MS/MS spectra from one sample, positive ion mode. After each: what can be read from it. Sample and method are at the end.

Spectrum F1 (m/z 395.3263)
378.3180: 24
377.3151: 100 [C23H41N2O2+ (H2O lost)]
359.3051: 8 [C23H39N2O+ (2 H2O lost)]
348.3094: 14
347.3050: 71 [C22H39N2O+ (CH4O2 lost)]
331.3058: 10
319.3033: 4
317.2947: 7 [C21H37N2+ (C2H6O3 lost)]
203.1777: 4
Annotation: Ion C23H43N2O3+, likely [M+H]+ of C23H42N2O3; structure open. Confidence 0.96. Elutes at 6.0 min.

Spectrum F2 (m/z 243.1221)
179.1058: 10 [C11H15O2+ (CH2O2 + H2O lost)]
166.0931: 7
162.1047: 5
161.0950: 23 [C11H13O+ (CH6O4 lost)]
147.0774: 6
137.0953: 30 [C9H13O+]
134.1042: 5
133.1014: 31 [C10H13+]
129.0706: 5
125.0599: 4 [C7H9O2+]
120.0888: 10
119.0854: 100 [C9H11+]
117.0687: 17 [C9H9+]
109.1061: 7
107.0854: 4 [C8H11+]
105.0707: 11
91.0533: 37 [C7H7+]
77.0401: 4
Annotation: Ion C12H19O5+, likely [M+H]+ of C12H18O5; structure open. Confidence 0.94. Elutes at 2.9 min.

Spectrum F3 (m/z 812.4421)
440.3590: 26
439.3564: 100 [C30H47O2+]
393.3527: 15
315.2298: 8 [C21H31O2+]
261.1849: 15 [C17H25O2+]
249.1852: 8 [C16H25O2+]
247.1694: 34 [C16H23O2+]
235.1681: 9 [C15H23O2+]
217.1951: 13 [C16H25+]
205.1940: 54 [C15H25+]
203.1788: 23 [C15H23+]
201.1628: 23 [C15H21+]
191.1777: 40
189.1646: 7
177.1634: 9 [C13H21+]
159.0278: 6 [C6H7O5+]
149.1320: 14 [C11H17+]
137.1304: 7
Annotation: Ion C41H66NO15+, likely [M+NH4]+ of C41H62O15; structure open. Likely class: Prenol lipids. Confidence 0.93. Elutes at 6.1 min.
Structure candidates for C41H62O15 [M+NH4]+, most likely first: 0.43 Betavulgaroside IV, CC1(C)CCC2(C(=O)O)CCC3(C)C(=CCC4C5(C)CCC(OC6OC(C(=O)O)C(O)C(OC(OCC(=O)O)C(O)C(=O)O)C6O)C(C)(C)C5CCC43C)C2C1; 0.07 CC1C(OC2OC(C(=O)O)C(O)C(O)C2OC2OC(C(=O)O)C(O)C(O)C2O)CCC2(C)C1CCC1(C)C2CC=C2C3CC(C)(C(=O)O)CCC3(C)CCC21C; 0.50 other

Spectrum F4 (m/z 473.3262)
409.3141: 52
381.3152: 38 [C27H41O+ (C2H4O4 lost)]
233.1534: 37 [C15H21O2+]
205.1578: 51 [C14H21O+]
193.1572: 43 [C13H21O+]
191.1422: 54 [C13H19O+]
189.1638: 86 [C14H21+]
187.1482: 77 [C14H19+]
177.1628: 100 [C13H21+]
175.1475: 98 [C13H19+]
173.1326: 90 [C13H17+]
163.1464: 43
161.1330: 44 [C12H17+]
147.1169: 41 [C11H15+]
135.1157: 35 [C10H15+]
133.1008: 53 [C10H13+]
121.1011: 35 [C9H13+]
119.0851: 34 [C9H11+]
Annotation: Ion C29H45O5+, likely [M+H]+ of C29H44O5; structure open. Likely class: Prenol lipids. Confidence 0.96. Elutes at 6.3 min.

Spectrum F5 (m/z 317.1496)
315.1828: 8
289.1540: 12 [C16H21N2O3+ (CO lost)]
271.1452: 7
258.1328: 8
257.1288: 53 [C15H17N2O2+ (C2H4O2 lost)]
242.1066: 7
230.1378: 17
229.1332: 100 [C14H17N2O+ (C3H4O3 lost)]
227.1138: 6
226.1242: 7
214.1089: 10 [C13H14N2O+•]
213.1002: 7
212.1046: 6
211.1118: 7 [C15H15O+]
201.1375: 12 [C13H17N2+]
186.1198: 9
184.1148: 6
174.0956: 9
Annotation: Ion C17H21N2O4+, likely [M+H]+ of C17H20N2O4; structure open. Confidence 0.93. Elutes at 4.5 min.

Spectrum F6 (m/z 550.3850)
532.3762: 11
499.3362: 8
498.3389: 38
497.3366: 100 [C30H45N2O4+ (2 H2O + NH3 lost)]
471.3555: 20 [C29H47N2O3+ (CH5NO3 lost)]
387.2275: 7
364.2360: 7
340.2718: 11
339.2687: 39 [C24H35O+]
322.2562: 9
321.2603: 18
297.2222: 8
215.1764: 15
201.1616: 8
161.1317: 12 [C12H17+]
159.0748: 29
135.1131: 8 [C5H15N2O2+]
133.0998: 9 [C10H13+]
Annotation: Citrulline-DCA, CC(CCC(=O)NC(CCCNC(N)=O)C(=O)O)C1CCC2C3CCC4CC(O)CCC4(C)C3CC(O)C12C or a close isomer (C30H51N3O6, [M+H]+). Likely class: Steroids and steroid derivatives. Confidence 0.92. Elutes at 5.1 min.
Structure candidates for C30H51N3O6 [M+H]+, most likely first: 0.21 Citrulline-DCA, CC(CCC(=O)NC(CCCNC(N)=O)C(=O)O)C1CCC2C3CCC4CC(O)CCC4(C)C3CC(O)C12C; 0.04 Citrulline-UDCA, CC(CCC(=O)NC(CCCNC(N)=O)C(=O)O)C1CCC2C3C(O)CC4CC(O)CCC4(C)C3CCC12C; 0.75 other

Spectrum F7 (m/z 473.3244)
455.3130: 45 [C29H43O4+ (H2O lost)]
437.3065: 27
397.2738: 77 [C26H37O3+ (C3H8O2 lost)]
357.2765: 66 [C24H37O2+]
217.1574: 39 [C15H21O+]
201.1621: 29
199.1465: 63
187.1470: 31 [C14H19+]
185.1320: 28 [C14H17+]
175.1459: 48
173.1317: 68 [C13H17+]
171.1160: 31 [C13H15+]
161.1299: 44
159.1174: 100 [C12H15+]
157.1003: 27 [C12H13+]
147.1137: 25
133.1003: 51 [C10H13+]
119.0825: 27
Annotation: Ion formula C29H45O5+; adduct and structure open. Confidence 1.00. Elutes at 5.1 min.

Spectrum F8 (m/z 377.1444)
377.1439: 24 [C17H21N4O6+ precursor]
359.1335: 6 [C17H19N4O5+ (H2O lost)]
244.0904: 10
243.0868: 100 [C12H11N4O2+ (piece *n1c2nc(=O)nc(O)c-2nc2cc(C)c(C)cc21)]
216.0761: 12
200.0814: 5 [C11H10N3O+]
198.0656: 6 [C11H8N3O+]
172.0861: 20 [C10H10N3+]
Annotation: Neutral formula C17H20N4O6 ([M+H]+); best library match Riboflavin, SMILES Cc1cc2nc3c(O)nc(=O)nc-3n(CC(O)C(O)C(O)CO)c2cc1C. Stereochemistry is not determined. Compound class: Organoheterocyclic compounds / Pteridines and derivatives. Elutes at 2.8 min.

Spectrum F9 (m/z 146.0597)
146.0590: 4 [C9H8NO+ precursor]
118.0642: 65 [C8H8N+ (CO lost)]
117.0567: 100 [C8H7N+•]
92.0602: 8
91.0545: 82 [C7H7+ (C2HNO lost)]
90.0474: 8
89.0385: 9 [C7H5+ (C2H3NO lost)]
Annotation: Ion formula C9H8NO+; adduct and structure open. Confidence 1.00. Elutes at 3.1 min.

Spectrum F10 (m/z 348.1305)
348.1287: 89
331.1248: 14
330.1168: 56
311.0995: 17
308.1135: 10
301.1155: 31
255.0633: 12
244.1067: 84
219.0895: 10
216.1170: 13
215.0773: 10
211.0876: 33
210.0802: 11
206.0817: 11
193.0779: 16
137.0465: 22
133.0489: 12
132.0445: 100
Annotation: No annotation. Elutes at 2.4 min.

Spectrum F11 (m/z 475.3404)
393.3151: 34 [C28H41O+ (CH6O4 lost)]
247.1663: 37
233.1519: 86 [C15H21O2+]
201.1641: 63 [C15H21+]
199.1459: 43
191.1422: 42 [C13H19O+]
189.1618: 30
187.1471: 100 [C14H19+]
185.1305: 43
175.1483: 62 [C13H19+]
173.1310: 76 [C13H17+]
171.1170: 30 [C13H15+]
161.1324: 52 [C12H17+]
159.1158: 55 [C12H15+]
147.1158: 35 [C11H15+]
145.1002: 52 [C11H13+]
119.0843: 42 [C9H11+]
107.0843: 31 [C8H11+]
Annotation: Ion C29H47O5+, likely [M+H]+ of C29H46O5; structure open. Likely class: Prenol lipids. Confidence 0.92. Elutes at 5.3 min.

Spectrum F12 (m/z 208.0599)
163.0578: 23
162.0540: 100 [C9H8NO2+ (CH2O2 lost)]
148.0430: 12
145.0457: 14
144.0435: 71 [C9H6NO+ (CH2O2 + H2O lost)]
134.0594: 43 [C8H8NO+ (C2H2O3 lost)]
130.0632: 5
121.0466: 4
117.0509: 9
116.0499: 57 [C8H6N+ (C2H4O4 lost)]
115.0704: 4
107.0467: 9
104.0475: 4
92.0525: 7
89.0335: 5
Annotation: Ion formula C10H10NO4+; adduct and structure open. Another ion of the same compound would help confirm this. Confidence 0.98. Elutes at 1.3 min.

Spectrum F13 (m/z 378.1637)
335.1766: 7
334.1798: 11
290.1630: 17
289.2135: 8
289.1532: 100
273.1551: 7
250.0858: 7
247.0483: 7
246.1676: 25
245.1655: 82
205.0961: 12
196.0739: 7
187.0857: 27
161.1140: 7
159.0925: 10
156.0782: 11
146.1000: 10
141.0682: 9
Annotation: Unknown. Elutes at 2.2 min.

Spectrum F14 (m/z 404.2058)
147.0640: 4 [C6H11O4+]
129.0542: 9 [C6H9O3+]
122.0670: 7
121.0647: 85 [C8H9O+]
119.0484: 5 [C8H7O+]
111.0458: 6
106.0734: 9
105.0694: 100 [C8H9+]
103.0542: 4 [C8H7+]
93.0699: 20 [C7H9+]
91.0536: 6 [C7H7+]
Annotation: Ion C22H30NO6+, likely [M+NH4]+ of C22H26O6; structure open. Confidence 0.99. Elutes at 5.3 min.
Structure candidates for C22H26O6 [M+NH4]+, most likely first: 0.46 Cc1ccc(C2OC3COC(c4ccc(C)cc4)OC3C(C(O)CO)O2)cc1; 0.08 Cc1ccc(C2OCC(C(O)C(O)C3COC(c4ccc(C)cc4)O3)O2)cc1; 0.05 Cc1ccccc1C1OC2COC(c3ccccc3C)OC2C(C(O)CO)O1; 0.05 Cc1ccc(C2OCC(C3OC(c4ccc(C)cc4)OC3C(O)CO)O2)cc1; 0.36 other

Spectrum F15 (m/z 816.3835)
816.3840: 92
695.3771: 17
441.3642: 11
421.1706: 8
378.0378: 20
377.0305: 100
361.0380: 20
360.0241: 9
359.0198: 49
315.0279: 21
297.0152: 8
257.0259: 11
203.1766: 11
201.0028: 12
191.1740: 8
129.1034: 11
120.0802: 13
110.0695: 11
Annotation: Not annotated. Elutes at 6.2 min.

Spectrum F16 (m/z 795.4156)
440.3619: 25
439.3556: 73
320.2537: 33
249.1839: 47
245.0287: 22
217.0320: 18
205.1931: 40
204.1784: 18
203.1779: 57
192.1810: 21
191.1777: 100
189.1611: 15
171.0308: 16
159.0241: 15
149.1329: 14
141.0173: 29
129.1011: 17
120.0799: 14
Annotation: Not annotated. Elutes at 6.1 min.

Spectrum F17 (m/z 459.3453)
367.3008: 20
233.1519: 83 [C15H21O2+]
215.1788: 20 [C16H23+]
205.1596: 33
203.1792: 35 [C15H23+]
201.1631: 57 [C15H21+]
193.1596: 19
189.1622: 45
187.1471: 100 [C14H19+]
177.1614: 50
175.1470: 45 [C13H19+]
173.1314: 31 [C13H17+]
161.1310: 35
159.1162: 31 [C12H15+]
147.1162: 26 [C11H15+]
145.1008: 35 [C11H13+]
121.1016: 29 [C9H13+]
119.0860: 29 [C9H11+]
Annotation: Ion C29H47O4+, likely [M+H]+ of C29H46O4; structure open. Likely class: Prenol lipids. Confidence 0.96. Elutes at 6.1 min.

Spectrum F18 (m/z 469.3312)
233.1521: 74 [C15H21O2+]
219.1377: 73 [C14H19O2+]
205.1942: 43 [C15H25+]
203.1787: 75 [C15H23+]
191.1793: 64 [C14H23+]
189.1614: 42
187.1488: 84
175.1449: 32
173.1321: 100 [C13H17+]
161.1319: 54 [C12H17+]
159.1169: 34 [C12H15+]
149.1320: 57 [C11H17+]
147.1160: 65 [C11H15+]
135.1157: 41 [C10H15+]
133.0993: 33
121.0998: 39 [C9H13+]
109.1004: 39 [C8H13+]
105.0697: 31 [C8H9+]
Annotation: Ion formula C30H45O4+; adduct and structure open. Likely class: Prenol lipids. Confidence 1.00. Elutes at 5.7 min.

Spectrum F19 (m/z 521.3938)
521.3940: 28 [C30H53N2O5+ precursor]
504.3850: 12
503.3830: 39 [C30H51N2O4+ (H2O lost)]
487.3795: 5
486.3769: 30
485.3719: 100 [C30H49N2O3+ (2 H2O lost)]
423.3461: 5 [C26H47O4+ (C4H6N2O lost)]
422.3380: 13 [C26H46O4+•]
339.2672: 11
321.2575: 7
229.1561: 8
175.1482: 4 [C13H19+]
161.1332: 5
147.1122: 17 [C6H15N2O2+]
130.0859: 9 [C6H12NO2+]
84.0814: 5 [C5H10N+]
Annotation: Lys-DCA, CC(CCC(=O)NC(CCCCN)C(=O)O)C1CCC2C3CCC4CC(O)CCC4(C)C3CC(O)C12C or a close isomer (C30H52N2O5, [M+H]+). Likely class: Steroids and steroid derivatives. Confidence 0.93. Elutes at 4.9 min.
Structure candidates for C30H52N2O5 [M+H]+, most likely first: 0.14 Lys-DCA, CC(CCC(=O)NC(CCCCN)C(=O)O)C1CCC2C3CCC4CC(O)CCC4(C)C3CC(O)C12C; 0.03 CC(CCC(=O)NCCCCC(N)C(=O)O)C1CCC2C3CCC4CC(O)CCC4(C)C3CC(O)C12C; 0.83 other

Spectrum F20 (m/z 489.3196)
425.3051: 22 [C28H41O3+ (CH2O2 + H2O lost)]
229.1577: 24 [C16H21O+]
205.1220: 26 [C13H17O2+]
199.1458: 27
189.1267: 27 [C13H17O+]
187.1469: 50 [C14H19+]
175.1496: 28
173.1320: 55 [C13H17+]
171.1170: 30 [C13H15+]
161.1325: 100 [C12H17+]
159.1168: 58 [C12H15+]
157.1012: 31 [C12H13+]
147.1160: 26 [C11H15+]
145.1008: 45 [C11H13+]
135.1157: 26 [C10H15+]
133.1004: 25 [C10H13+]
131.0857: 23 [C10H11+]
119.0842: 23 [C9H11+]
Annotation: Ion C29H45O6+, likely [M+H]+ of C29H44O6; structure open. Confidence 0.79. Elutes at 4.5 min.
Structure candidates for C29H44O6 [M+H]+, most likely first: 0.28 CC1(C)CCC2(C(=O)O)CCC3=C(CCC4C3(C)CCC3C4(C)CC(O)C(O)C3(C)C(=O)O)C2C1; 0.72 other

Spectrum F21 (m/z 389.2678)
389.2661: 54 [C24H37O4+ precursor]
371.2581: 77 [C24H35O3+ (H2O lost)]
355.2619: 46
353.2475: 100 [C24H33O2+ (2 H2O lost)]
335.2353: 58 [C24H31O+ (3 H2O lost)]
229.1564: 43
215.1789: 40 [C16H23+]
185.1324: 68 [C14H17+]
161.1314: 39 [C12H17+]
159.1154: 64
147.1156: 50 [C11H15+]
145.0999: 45 [C11H13+]
133.0994: 47
123.0799: 43 [C8H11O+]
119.0838: 40
109.0652: 90 [C7H9O+]
105.0696: 45 [C8H9+]
97.0643: 45 [C6H9O+]
Annotation: Ion formula C24H37O4+; adduct and structure open. Likely class: Steroids and steroid derivatives. Confidence 1.00. Elutes at 5.5 min.

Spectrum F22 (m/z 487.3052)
423.2874: 30 [C28H39O3+ (CH2O2 + H2O lost)]
245.1513: 30
233.1538: 40 [C15H21O2+]
231.1374: 35 [C15H19O2+]
219.1380: 40 [C14H19O2+]
201.1628: 39 [C15H21+]
199.1470: 37 [C15H19+]
189.1638: 30 [C14H21+]
187.1471: 100 [C14H19+]
185.1321: 46 [C14H17+]
175.1456: 34
173.1320: 74 [C13H17+]
171.1158: 36 [C13H15+]
161.1327: 68 [C12H17+]
159.1158: 64 [C12H15+]
147.1162: 45 [C11H15+]
145.1002: 56 [C11H13+]
133.1003: 32 [C10H13+]
Annotation: Ion formula C29H43O6+; adduct and structure open. Confidence 1.00. Elutes at 5.0 min.

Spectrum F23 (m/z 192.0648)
147.0627: 8
146.0594: 100 [C9H8NO+ (CH2O2 lost)]
145.0476: 4
144.0392: 4
135.0421: 5
132.0439: 19 [C8H6NO+ (piece *C1C(O)=Nc2ccccc21)]
128.0483: 72 [C9H6N+ (CH2O2 + H2O lost)]
118.0653: 6 [C8H8N+ (C2H2O3 lost)]
107.0478: 9
91.0536: 6 [C7H7+ benzyl/tropylium]
Annotation: (2-oxo-2,3-dihydro-1H-indol-3-yl)acetic acid, C10H9NO3, [M+H]+, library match (level 2). SMILES O=C(O)CC1C(O)=Nc2ccccc21. (Organoheterocyclic compounds / Indoles and derivatives). Elutes at 2.4 min.

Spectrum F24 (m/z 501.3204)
483.3091: 29 [C30H43O5+ (H2O lost)]
455.3125: 43 [C29H43O4+ (CH2O2 lost)]
437.3079: 35
245.1531: 30 [C16H21O2+]
233.1533: 71 [C15H21O2+]
231.1395: 35
201.1628: 42 [C15H21+]
199.1475: 47 [C15H19+]
189.1640: 33 [C14H21+]
187.1489: 60
185.1310: 76 [C14H17+]
175.1476: 100 [C13H19+]
173.1318: 39 [C13H17+]
159.1163: 36 [C12H15+]
149.0954: 68 [C10H13O+]
145.1021: 35
135.1161: 31 [C10H15+]
133.1005: 43 [C10H13+]
Annotation: Ion formula C30H45O6+; adduct and structure open. Confidence 1.00. Elutes at 5.6 min.

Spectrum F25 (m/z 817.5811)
374.2761: 12
373.2729: 49 [C24H37O3+]
356.2657: 25
355.2622: 100 [C24H35O2+]
337.2517: 11 [C24H33O+]
159.1166: 5 [C12H15+]
Annotation: Ion formula C48H81O10+; adduct and structure open. Likely class: Steroids and steroid derivatives. Confidence 1.00. Elutes at 4.8 min.
Structure candidates for C24H40O5 [2M+H]+, most likely first: 0.30 cholic acid, CC(CCC(=O)O)C1CCC2C3C(O)CC4CC(O)CCC4(C)C3CC(O)C12C; 0.70 other

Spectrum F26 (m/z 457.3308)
233.1526: 63 [C15H21O2+]
201.1615: 56
199.1475: 44 [C15H19+]
189.1639: 92 [C14H21+]
187.1480: 77 [C14H19+]
175.1476: 100 [C13H19+]
173.1315: 85 [C13H17+]
163.1472: 52 [C12H19+]
161.1321: 74 [C12H17+]
159.1160: 74 [C12H15+]
149.1322: 46 [C11H17+]
147.1160: 75 [C11H15+]
145.1006: 57 [C11H13+]
133.1003: 64 [C10H13+]
119.0845: 67 [C9H11+]
109.0998: 53
107.0862: 50 [C8H11+]
95.0850: 44 [C7H11+]
Annotation: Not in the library, but it fragments like Platanic acid (CC(=O)C1CCC2(C(=O)O)CCC3(C)C(CCC4C5(C)CCC(O)C(C)(C)C5CCC43C)C12) offset by -2.0157 = -H2. (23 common, 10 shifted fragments) Likely C29H44O4, observed as [M+H]+. The formula is firmer than the structure. Elutes at 5.4 min.

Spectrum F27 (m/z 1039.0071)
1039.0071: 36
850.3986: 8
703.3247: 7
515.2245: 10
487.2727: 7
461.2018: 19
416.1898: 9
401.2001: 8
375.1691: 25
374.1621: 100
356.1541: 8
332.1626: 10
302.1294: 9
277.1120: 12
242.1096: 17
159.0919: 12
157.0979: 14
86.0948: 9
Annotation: Unassigned. Elutes at 3.8 min.

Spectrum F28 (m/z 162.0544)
162.0541: 46 [C9H8NO2+ precursor]
145.0450: 12
144.0433: 47 [C9H6NO+ (H2O lost)]
134.0579: 8
117.0522: 14
116.0494: 100 [C8H6N+ (CH2O2 lost)]
89.0391: 14 [C7H5+ (C2H3NO2 lost)]
Annotation: Ion C9H8NO2+, likely [M+H]+ of C9H7NO2; structure open. Confidence 0.95. Elutes at 2.5 min.
Structure candidates for C9H7NO2 [M+H]+, most likely first: 0.21 2,4-Quinolinediol, Oc1cc(O)c2ccccc2n1; 0.06 2,8-Quinolinediol, O=c1ccc2cccc(O)c2[nH]1; 0.04 quinoline-2,6-diol, Oc1ccc2nc(O)ccc2c1; 0.04 7-hydroxy-1H-quinolin-2-one, O=c1ccc2ccc(O)cc2[nH]1; 0.65 other

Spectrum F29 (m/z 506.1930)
478.1950: 24 [C26H28N3O6+ (CO lost)]
461.1661: 15
433.1762: 22 [C25H25N2O5+ (C2H3NO2 lost)]
416.1550: 9
387.1663: 12 [C21H25NO6+•]
316.1426: 17 [C20H18N3O+]
315.1330: 100 [C17H19N2O4+]
298.1076: 21 [C17H16NO4+]
286.1088: 10
270.1300: 15
269.1265: 76 [C16H17N2O2+]
256.0971: 15 [C15H14NO3+]
254.1193: 20
252.1021: 17 [C16H14NO2+]
146.0569: 12
136.0768: 26
135.0674: 9
119.0719: 21 [C8H9N+•]
Annotation: Ion C27H28N3O7+, likely [M+H]+ of C27H27N3O7; structure open. Likely class: Carboxylic acids and derivatives. Confidence 0.96. Elutes at 2.7 min.
Structure candidates for C27H27N3O7 [M+H]+, most likely first: 0.14 NC1Cc2ccc(O)c(c2)Oc2ccc(cc2)CC(C(=O)O)NC(=O)C(Cc2ccc(O)cc2)NC1=O (in silico); 0.03 NC1Cc2ccc(cc2)Oc2cc(ccc2O)CC(C(=O)O)N=C(O)C(Cc2ccc(O)cc2)N=C1O (in silico); 0.83 other

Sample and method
Species: Mus musculus
Mass spectrometer: impact
Material: caecum tissue
Method: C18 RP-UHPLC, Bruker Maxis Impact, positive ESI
Health: healthy
Extract: methanol-water (1:1)
Data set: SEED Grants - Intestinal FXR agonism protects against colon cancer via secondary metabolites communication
Keywords: SEED Grants, Mouse, GNPS, Metabolomics
